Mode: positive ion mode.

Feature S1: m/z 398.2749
- +++ (above 30% of base peak): 87.0441 [C4H7O2+]	175.0965 [C8H15O4+]
- ++ (5-30%): 263.1489	131.0702 [C6H11O3+]
- + (below 5%): 157.0860 [C8H13O3+]
Best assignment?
C18H40NO8+; most likely C18H36O8 as [M+NH4]+. No structure assigned. Confidence 0.99. Retention time: 350 s.

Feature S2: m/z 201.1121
- +++ (above 30% of base peak): 151.0755 [C9H11O2+ (CH6O2 lost)]	123.0805 [C8H11O+ (C2H6O3 lost)]
- ++ (5-30%): 105.0700 [C8H9+ (C2H8O4 lost)]	95.0856 [C7H11+]	81.0701 [C6H9+]	183.1017 [C10H15O3+ (H2O lost)]	133.0649 [C9H9O+ (CH8O3 lost)]	169.0860 [C9H13O3+ (CH4O lost)]	141.0911 [C8H13O2+ (C2H4O2 lost)]	79.0545 [C6H7+]
Best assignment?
Composition C10H17O4+; not identified further. Confidence 1.00. Retention time: 355 s.

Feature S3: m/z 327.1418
- +++ (above 30% of base peak): 327.1416 [precursor]
- ++ (5-30%): 117.0910 [C6H13O2+]	310.2309	118.0944	98.9843	89.0598 [C4H9O2+]	176.1365
- + (below 5%): 175.1331 [C9H19O3+]	231.1009 [C14H15O3+ (H9NaO4 lost)]	249.1125 [C14H17O4+ (H7NaO3 lost)]	203.1067 [C13H15O2+]	133.0857 [C6H13O3+]	309.1331	263.1274
Annotation?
C14H24NaO7+; most likely C14H24O7 as [M+Na]+. No structure assigned. Another ion of the same compound would help confirm this. Confidence 0.91. Retention time: 335 s.

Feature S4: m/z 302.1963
- +++ (above 30% of base peak): 267.1591 [C15H23O4+ (H2O + NH3 lost)]	221.1537 [C14H21O2+ (CH7NO3 lost)]	249.1485 [C15H21O3+ (2 H2O + NH3 lost)]	203.1431 [C14H19O+ (CH9NO4 lost)]	165.0910 [C10H13O2+]	211.0964
- ++ (5-30%): 227.1277 [C12H19O4+ (C3H9NO lost)]	175.1481 [C13H19+]	231.1380 [C15H19O2+ (H9NO3 lost)]	137.1325 [C10H17+]	193.0859	285.1692 [C15H25O5+ (NH3 lost)]	81.0700 [C6H9+]	95.0855 [C7H11+]
What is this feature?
Composition C15H28NO5+; not identified further. Confidence 1.00. Retention time: 358 s.

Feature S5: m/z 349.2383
- +++ (above 30% of base peak): 89.0598	133.0860
- ++ (5-30%): 99.0805 [C6H11O+]	87.0442 [C4H7O2+]	177.1123	81.0701 [C6H9+]	143.1068 [C8H15O2+]	151.0964 [C6H15O4+]	327.2018
- + (below 5%): 187.1328 [C10H19O3+]
Annotation?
Tentative composition C21H33O4+. Confidence 0.71. Retention time: 341 s.

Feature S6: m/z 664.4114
- +++ (above 30% of base peak): 99.0441 [C5H7O2+]	89.0598 [C4H9O2+]	133.0860 [C6H13O3+]
- ++ (5-30%): 117.0546 [C5H9O3+]	99.0805 [C6H11O+]	103.0389 [C4H7O3+]	87.0442 [C4H7O2+]	161.0812 [C7H13O4+]	143.1068 [C8H15O2+]	81.0701 [C6H9+]	177.1125 [C8H17O4+]	187.1334 [C10H19O3+]
- + (below 5%): 131.0706 [C6H11O3+]	127.0754 [C7H11O2+]
Best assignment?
C29H62NO15+; most likely C29H58O15 as [M+NH4]+. No structure assigned. Confidence 0.96. Retention time: 352 s.

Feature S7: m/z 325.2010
- +++ (above 30% of base peak): 149.0963 [C10H13O+]	217.1591 [C15H21O+]	107.0856 [C8H11+]	179.1069 [C11H15O2+]	205.1224 [C13H17O2+]	261.1852 [C17H25O2+ (CH2O2 + H2O lost)]	289.1799 [C18H25O3+ (2 H2O lost)]	159.1171 [C12H15+]	271.1693 [C18H23O2+ (3 H2O lost)]	245.1541 [C16H21O2+ (C2H8O3 lost)]	187.1118	243.1744 [C17H23O+ (CH6O4 lost)]	233.1172	121.1012 [C9H13+]
Identity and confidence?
Composition C18H29O5+; not identified further. Confidence 1.00. Retention time: 335 s.

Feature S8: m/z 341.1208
- +++ (above 30% of base peak): 89.0599 [C4H9O2+]	133.0861 [C6H13O3+]	341.1208 [precursor]
- ++ (5-30%): 99.0806 [C6H11O+]	87.0443 [C4H7O2+]	177.1124 [C8H17O4+]	81.0701 [C6H9+]	169.0474 [C6H10NaO4+]
- + (below 5%): 90.0632	195.1230 [C8H19O5+]
Annotation?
C14H22NaO8+; most likely C14H22O8 as [M+Na]+. No structure assigned. Confidence 0.97. Retention time: 338 s.

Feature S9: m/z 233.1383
- +++ (above 30% of base peak): 161.0809 [C7H13O4+ (C4H8O lost)]	111.0441 [C6H7O2+]	143.0703 [C7H11O3+ (C4H10O2 lost)]	115.0754 [C6H11O2+]	129.0546 [C6H9O3+]
- ++ (5-30%): 83.0493 [C5H7O+]	97.0648 [C6H9O+]	101.0598 [C5H9O2+]	151.0755 [C9H11O2+ (C2H10O3 lost)]
Annotation?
C11H21O5+; most likely C11H20O5 as [M+H]+. No structure assigned. Confidence 1.00. Retention time: 347 s.
Structure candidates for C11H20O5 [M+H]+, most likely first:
- 6-O-(4-hydroxybutyl) 1-O-methyl hexanedioate, COC(=O)CCCCC(=O)OCCCCO: 0.26
- 7-(4-hydroxybutoxy)-7-oxoheptanoic acid, O=C(O)CCCCCC(=O)OCCCCO: 0.16
- neopentyl glycol adipate, CC(C)(CO)COC(=O)CCCCC(=O)O: 0.03
- something else: 0.55

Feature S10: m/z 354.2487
- +++ (above 30% of base peak): 87.0441 [C4H7O2+]	219.1227
- ++ (5-30%): 131.0702 [C6H11O3+]	237.1333 [C10H21O6+]
Annotation?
C16H36NO7+; most likely C16H32O7 as [M+NH4]+. No structure assigned. Confidence 0.99. Retention time: 337 s.

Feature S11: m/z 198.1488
- +++ (above 30% of base peak): 198.1488 [precursor]	135.1168 [C10H15+ (CH5NO2 lost)]	152.1434 [C10H18N+ (CH2O2 lost)]	153.1274 [C10H17O+ (CH3NO lost)]	107.0856 [C8H11+ (C3H9NO2 lost)]
- ++ (5-30%): 93.0700 [C7H9+]	97.0649 [C6H9O+]	180.1383 [C11H18NO+ (H2O lost)]	170.1540 [C10H20NO+ (CO lost)]	81.0701 [C6H9+]	95.0856 [C7H11+]	79.0544 [C6H7+]	100.0757 [C5H10NO+ (C6H10O lost)]	111.1168 [C8H15+ (C3H5NO2 lost)]
What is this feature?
Composition C11H20NO2+; not identified further. Confidence 1.00. Retention time: 354 s.

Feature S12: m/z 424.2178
- +++ (above 30% of base peak): 173.0809 [C8H13O4+]	155.0703 [C8H11O3+]	389.1808 [C18H29O9+ (H2O + NH3 lost)]	217.1071 [C10H17O5+]
- ++ (5-30%): 261.1333 [C12H21O6+]	111.0441 [C6H7O2+]	345.1545 [C16H25O8+ (C2H9NO2 lost)]	129.0546 [C6H9O3+]	83.0492 [C5H7O+]
- + (below 5%): 101.0597 [C5H9O2+]	199.0963 [C10H15O4+]
What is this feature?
C18H34NO10+; most likely C18H30O10 as [M+NH4]+. No structure assigned. Likely class: Carboxylic acids and derivatives. Confidence 1.00. Retention time: 351 s.
Structure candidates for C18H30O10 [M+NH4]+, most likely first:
- O=C(O)CCCCC(=O)OCCOCCOCCOC(=O)CCCCC(=O)O: 0.30
- O=C(CCCCC(=O)OCCOC(=O)CCCCC(=O)OCCO)OCCO: 0.05
- O=C(O)CCCCC(=O)OCCOCCOC(=O)CCCCC(=O)OCCO (in silico): 0.03
- something else: 0.62

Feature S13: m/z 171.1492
- +++ (above 30% of base peak): 171.1492 [precursor]	89.0710 [C3H9N2O+ (C6H10 lost)]
- ++ (5-30%): 83.0857 [C6H11+ (C3H8N2O lost)]
- + (below 5%): 100.1121 [C6H14N+ (C3H5NO lost)]
What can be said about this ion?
C9H19N2O+; most likely C9H18N2O as [M+H]+. No structure assigned. Confidence 0.93. Retention time: 339 s.
Structure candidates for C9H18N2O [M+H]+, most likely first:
- 2-amino-N-cyclohexylpropanamide, CC(N)C(=O)NC1CCCCC1: 0.08
- 2-(methylamino)-N-(1-methylcyclopentyl)acetamide, CNCC(=O)NC1(C)CCCC1: 0.04
- 1-Cyclohexyl-3-ethylurea, CCNC(=O)NC1CCCCC1: 0.04
- something else: 0.84

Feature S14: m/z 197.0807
- +++ (above 30% of base peak): 91.0543 [C7H7+]
- ++ (5-30%): 147.0440 [C9H7O2+ (CH6O2 lost)]	151.0754 [C9H11O2+ (CH2O2 lost)]	119.0492 [C8H7O+ (C2H6O3 lost)]	137.0597 [C8H9O2+ (C2H4O2 lost)]	93.0699 [C7H9+]	95.0491 [C6H7O+]
- + (below 5%): 109.0648 [C7H9O+ (C3H4O3 lost)]
Which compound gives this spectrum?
C10H13O4+; most likely C10H12O4 as [M+H]+. No structure assigned. Confidence 0.81. Retention time: 345 s.

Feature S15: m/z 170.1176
- +++ (above 30% of base peak): 97.1013 [C7H13+ (C2H3NO2 lost)]	107.0856 [C8H11+ (CH5NO2 lost)]	125.0962 [C8H13O+ (CH3NO lost)]	170.1177 [precursor]	83.0857 [C6H11+ (C3H5NO2 lost)]	124.1122 [C8H14N+ (CH2O2 lost)]	135.0805 [C9H11O+ (H2O + NH3 lost)]	79.0545 [C6H7+ (C3H9NO2 lost)]
- ++ (5-30%): 142.1227 [C8H16NO+ (CO lost)]	153.0911 [C9H13O2+ (NH3 lost)]	93.0700 [C7H9+ (C2H7NO2 lost)]	152.1069 [C9H14NO+ (H2O lost)]	81.0701 [C6H9+ (C3H7NO2 lost)]	100.1121 [C6H14N+ (C3H2O2 lost)]
What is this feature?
Composition C9H16NO2+; not identified further. May be an in-source fragment. Confidence 1.00. Retention time: 343 s.

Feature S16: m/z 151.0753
- +++ (above 30% of base peak): 151.0754 [precursor]	133.0647 [C9H9O+ (H2O lost)]	105.0699 [C8H9+ (CH2O2 lost)]	95.0855 [C7H11+ (C2O2 lost)]
- ++ (5-30%): 109.0648 [C7H9O+ (C2H2O lost)]	81.0700 [C6H9+ (C3H2O2 lost)]	123.0804 [C8H11O+ (CO lost)]	107.0855 [C8H11+ (CO2 lost)]	79.0544 [C6H7+ (C3H4O2 lost)]
- + (below 5%): 128.0192	91.0542 [C7H7+ (C2H4O2 lost)]	93.0699 [C7H9+ (C2H2O2 lost)]
What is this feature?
Composition C9H11O2+; not identified further. Confidence 1.00. Retention time: 359 s.

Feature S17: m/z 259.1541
- +++ (above 30% of base peak): 191.1068 [C12H15O2+ (CH8O3 lost)]	149.0962 [C10H13O+]	163.1118 [C11H15O+ (C2H8O4 lost)]	209.1173 [C12H17O3+ (CH6O2 lost)]	169.0861 [C9H13O3+ (C4H10O2 lost)]	111.0442 [C6H7O2+]	153.0547	195.1381 [C12H19O2+ (CH2O2 + H2O lost)]
- ++ (5-30%): 121.1012 [C9H13+]	145.1013 [C11H13+]	129.0548 [C6H9O3+]	241.1434 [C13H21O4+ (H2O lost)]	135.1169 [C10H15+]	151.0755
What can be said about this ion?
C13H23O5+; most likely C13H22O5 as [M+H]+. No structure assigned. Confidence 0.87. Retention time: 333 s.

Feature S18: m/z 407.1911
- +++ (above 30% of base peak): 89.0598 [C4H9O2+]	133.0860 [C6H13O3+]	173.0809 [C8H13O4+]
- ++ (5-30%): 87.0442 [C4H7O2+]	99.0441 [C5H7O2+]	99.0805 [C6H11O+]	155.0704 [C8H11O3+]	177.1122 [C8H17O4+]	81.0701 [C6H9+]	143.1067 [C8H15O2+]	217.1071 [C10H17O5+]	111.0442 [C6H7O2+]
- + (below 5%): 90.0631	389.1829
What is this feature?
Composition C18H31O10+; not identified further. Likely class: Carboxylic acids and derivatives. Confidence 0.97. Retention time: 359 s.

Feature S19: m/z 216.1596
- +++ (above 30% of base peak): 198.1489 [C11H20NO2+ (H2O lost)]	135.1169 [C10H15+ (CH7NO3 lost)]
- ++ (5-30%): 152.1435 [C10H18N+ (CH2O2 + H2O lost)]	153.1275 [C10H17O+ (CH5NO2 lost)]	181.1224 [C11H17O2+ (H2O + NH3 lost)]	180.1384 [C11H18NO+ (2 H2O lost)]	163.1118 [C11H15O+ (2 H2O + NH3 lost)]	107.0856 [C8H11+]	170.1541 [C10H20NO+ (CH2O2 lost)]	141.0910	97.0649 [C6H9O+]	93.0700 [C7H9+]
- + (below 5%): 121.1012	95.0856 [C7H11+]
Best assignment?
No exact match. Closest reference: a known compound, CCCC(C)CC(CN)CC(=O)O ([M+H]+ 188.1645), shifted by +27.9949 (+CO). Likely C11H21NO3, observed as [M+H]+. Treat the relationship as a lead only. Retention time: 355 s.

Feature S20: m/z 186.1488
- +++ (above 30% of base peak): 186.1488 [precursor]	137.0961 [C9H13O+ (CH7NO lost)]	109.1012 [C8H13+ (C2H7NO2 lost)]	95.0855 [C7H11+ (C3H9NO2 lost)]	119.0856 [C9H11+ (CH9NO2 lost)]	154.1227 [C9H16NO+ (CH4O lost)]
- ++ (5-30%): 91.0543 [C7H7+ (C3H13NO2 lost)]	93.0699 [C7H9+ (C3H11NO2 lost)]	134.0964 [C9H12N+ (CH8O2 lost)]	136.1121 [C9H14N+ (CH6O2 lost)]	112.1120 [C7H14N+ (C3H6O2 lost)]	81.0700 [C6H9+]
- + (below 5%): 100.0757 [C5H10NO+ (C5H10O lost)]
What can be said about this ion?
Composition C10H20NO2+; not identified further. Confidence 1.00. Retention time: 353 s.

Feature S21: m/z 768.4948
- +++ (above 30% of base peak): 89.0598 [C4H9O2+]	133.0860 [C6H13O3+]
- ++ (5-30%): 87.0442 [C4H7O2+]	99.0805 [C6H11O+]	177.1122 [C8H17O4+]	143.1068 [C8H15O2+]	81.0702 [C6H9+]
- + (below 5%): 131.0703 [C6H11O3+]
What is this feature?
C34H74NO17+; most likely C34H70O17 as [M+NH4]+. No structure assigned. Likely class: Organooxygen compounds. Confidence 0.92. Retention time: 353 s.
Structure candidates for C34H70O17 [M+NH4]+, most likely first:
- CCC(CO)(COCCOCCOCCOCCOCCOCCOCCO)COCCOCCOCCOCCOCCOCCOCCO (in silico): 0.07
- CCC(COCCOCCOCCOCCO)(COCCOCCOCCOCCOCCO)COCCOCCOCCOCCOCCO (in silico): 0.04
- something else: 0.89

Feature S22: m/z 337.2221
- +++ (above 30% of base peak): 87.0442 [C4H7O2+]
- ++ (5-30%): 131.0704 [C6H11O3+]	219.1228 [C10H19O5+]	174.0844	173.0812 [C8H13O4+]	319.1546
- + (below 5%): 237.1329 [C10H21O6+]
Annotation?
C16H33O7+; most likely C16H32O7 as [M+H]+. No structure assigned. Confidence 0.93. Retention time: 339 s.

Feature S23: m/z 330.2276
- +++ (above 30% of base peak): 330.2284 [precursor]	267.1591 [C15H23O4+ (C2H9NO lost)]	249.1487 [C15H21O3+ (C2H11NO2 lost)]	221.1537 [C14H21O2+]	167.1430 [C11H19O+]
- ++ (5-30%): 203.1427 [C14H19O+]	285.1682	295.1538	149.1323 [C11H17+]	295.1172	165.0915 [C10H13O2+]	231.1382 [C15H19O2+ (C2H13NO3 lost)]	295.1903 [C17H27O4+ (H2O + NH3 lost)]	107.0855 [C8H11+]
Which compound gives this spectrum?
C17H32NO5+; most likely C17H28O5 as [M+NH4]+. No structure assigned. Confidence 0.90. Retention time: 357 s.

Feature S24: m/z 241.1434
- +++ (above 30% of base peak): 191.1067 [C12H15O2+ (CH6O2 lost)]	149.0962 [C10H13O+ (C3H8O3 lost)]	121.1012 [C9H13+]	163.1119 [C11H15O+ (C2H6O3 lost)]	145.1013 [C11H13+ (C2H8O4 lost)]	135.1169 [C10H15+]	209.1173 [C12H17O3+ (CH4O lost)]	195.1380 [C12H19O2+ (CH2O2 lost)]
- ++ (5-30%): 223.1328 [C13H19O3+ (H2O lost)]	107.0856 [C8H11+]	83.0493 [C5H7O+]	93.0699 [C7H9+]	153.0548 [C8H9O3+ (C5H12O lost)]	119.0857 [C9H11+]
Best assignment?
Composition C13H21O4+; not identified further. Another ion of the same compound would help confirm this. Confidence 0.98. Retention time: 333 s.

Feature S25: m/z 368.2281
- +++ (above 30% of base peak): 251.1127 [C10H19O7+]	133.0860 [C6H13O3+]	87.0442 [C4H7O2+]	103.0391 [C4H7O3+]	89.0598 [C4H9O2+]
- ++ (5-30%): 187.0968 [C9H15O4+]	131.0704 [C6H11O3+]	81.0337 [C5H5O+]	165.0759 [C6H13O5+]	333.1336	147.0652 [C6H11O4+]	351.1427	99.0442 [C5H7O2+]	205.1071 [C9H17O5+]
Annotation?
C16H34NO8+; most likely C16H30O8 as [M+NH4]+. No structure assigned. Confidence 0.98. Retention time: 350 s.

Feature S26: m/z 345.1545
- +++ (above 30% of base peak): 155.0703 [C8H11O3+]	173.0809 [C8H13O4+]	345.1546 [precursor]
- ++ (5-30%): 217.1072 [C10H17O5+]	111.0441 [C6H7O2+]	83.0493 [C5H7O+]	129.0546 [C6H9O3+]	127.0753 [C7H11O2+]	101.0598 [C5H9O2+]
What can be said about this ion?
Composition C16H25O8+; not identified further. Confidence 0.92. Retention time: 345 s.

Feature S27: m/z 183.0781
- +++ (above 30% of base peak): 98.9842 [H4O4P+ (C6H12 lost)]	127.0155 [C2H8O4P+ (C4H8 lost)]
- ++ (5-30%): 155.0468 [C4H12O4P+ (C2H4 lost)]
Annotation?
[M+H]+ of C6H15O4P: Triethyl phosphate, CCOP(=O)(OCC)OCC. Likely class: Organic phosphoric acids and derivatives. Confidence 0.98. Retention time: 330 s.
Structure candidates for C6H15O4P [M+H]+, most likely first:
- Triethyl phosphate, CCOP(=O)(OCC)OCC: 0.98
- something else: 0.02

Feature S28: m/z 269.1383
- +++ (above 30% of base peak): 269.1382 [precursor]	251.1281 [C14H19O4+ (H2O lost)]
- ++ (5-30%): 223.1331 [C13H19O3+ (CH2O2 lost)]	167.0704	205.1224 [C13H17O2+ (CH2O2 + H2O lost)]	127.0754 [C7H11O2+]	233.1175 [C14H17O3+ (2 H2O lost)]	149.0598 [C9H9O2+]	139.0753 [C8H11O2+]
- + (below 5%): 151.0392	207.1383 [C13H19O2+ (CH2O3 lost)]	97.0649 [C6H9O+]	197.0810	177.1276 [C12H17O+ (C2H4O4 lost)]
Which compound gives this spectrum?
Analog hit: a known compound | CC(C(=O)O)=C1CCC2(C)CCC(O)C(C)C2C1=O | [M+H]+ | delta +1.9793 | +O -CH2. Ion C14H21O5+, neutral C14H20O5. The link is tentative. Retention time: 341 s.

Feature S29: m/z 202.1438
- +++ (above 30% of base peak): 170.1172 [C9H16NO2+ (CH4O lost)]	125.0958 [C8H13O+ (C2H7NO2 lost)]	97.1010 [C7H13+]	107.0853 [C8H11+ (C2H9NO3 lost)]
- ++ (5-30%): 135.0801 [C9H11O+ (CH9NO2 lost)]	153.0907 [C9H13O2+ (CH7NO lost)]	152.1067 [C9H14NO+ (CH6O2 lost)]	142.1224 [C8H16NO+ (C2H4O2 lost)]	124.1119 [C8H14N+ (C2H6O3 lost)]	83.0855 [C6H11+]	79.0543 [C6H7+]	93.0697 [C7H9+]
What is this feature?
Composition C10H20NO3+; not identified further. Likely class: Fatty Acyls. Confidence 1.00. Retention time: 340 s.

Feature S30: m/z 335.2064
- +++ (above 30% of base peak): 217.1072 [C10H17O5+]	83.0857 [C6H11+]	173.0809 [C8H13O4+]
- ++ (5-30%): 155.0703 [C8H11O3+]	111.0441 [C6H7O2+]	235.1176 [C10H19O6+]	129.0547 [C6H9O3+]
- + (below 5%): 101.0599 [C5H9O2+]	199.0964	317.1998
Annotation?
C16H31O7+; most likely C16H30O7 as [M+H]+. No structure assigned. Likely class: Fatty Acyls. Confidence 0.94. Retention time: 361 s.

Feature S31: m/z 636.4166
- +++ (above 30% of base peak): 89.0598 [C4H9O2+]	133.0860 [C6H13O3+]
- ++ (5-30%): 99.0805 [C6H11O+]	87.0442 [C4H7O2+]	177.1123 [C8H17O4+]	619.3906 [C28H59O14+ (NH3 lost)]	143.1067 [C8H15O2+]	187.1330 [C10H19O3+]	81.0701 [C6H9+]	131.0704 [C6H11O3+]
- + (below 5%): 283.1752 [C12H27O7+]	239.1490 [C10H23O6+]
Best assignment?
C28H62NO14+; most likely C28H58O14 as [M+NH4]+. No structure assigned. Confidence 0.99. Retention time: 334 s.

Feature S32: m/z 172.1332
- +++ (above 30% of base peak): 109.1012 [C8H13+ (CH5NO2 lost)]
- ++ (5-30%): 155.1066 [C9H15O2+ (NH3 lost)]	119.0855 [C9H11+ (2 H2O + NH3 lost)]	95.0856 [C7H11+ (C2H7NO2 lost)]	137.0961 [C9H13O+ (H2O + NH3 lost)]	81.0700 [C6H9+ (C3H9NO2 lost)]
- + (below 5%): 83.0857 [C6H11+ (C3H7NO2 lost)]
Identity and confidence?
C9H18NO2+; most likely C9H14O2 as [M+NH4]+. No structure assigned. Confidence 0.83. Retention time: 353 s.

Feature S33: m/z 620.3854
- +++ (above 30% of base peak): 99.0441 [C5H7O2+]	89.0598 [C4H9O2+]	133.0860 [C6H13O3+]
- ++ (5-30%): 99.0805 [C6H11O+]	117.0547 [C5H9O3+]	161.0809 [C7H13O4+]	87.0442 [C4H7O2+]	103.0391 [C4H7O3+]	177.1123 [C8H17O4+]	143.1066 [C8H15O2+]	603.3579 [C27H55O14+ (NH3 lost)]	81.0701 [C6H9+]	585.3474 [C27H53O13+ (H2O + NH3 lost)]	205.1069 [C9H17O5+]
What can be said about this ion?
C27H58NO14+; most likely C27H54O14 as [M+NH4]+. No structure assigned. Confidence 0.99. Retention time: 344 s.

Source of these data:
Source given for the study: environmental samples
MS platform: Q Exactive
Study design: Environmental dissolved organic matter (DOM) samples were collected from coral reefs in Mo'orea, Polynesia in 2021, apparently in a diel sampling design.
Setting: coral reef
Material: reef water dissolved organic matter
Dataset: Moorea2021 Diel PearlJam Recharge
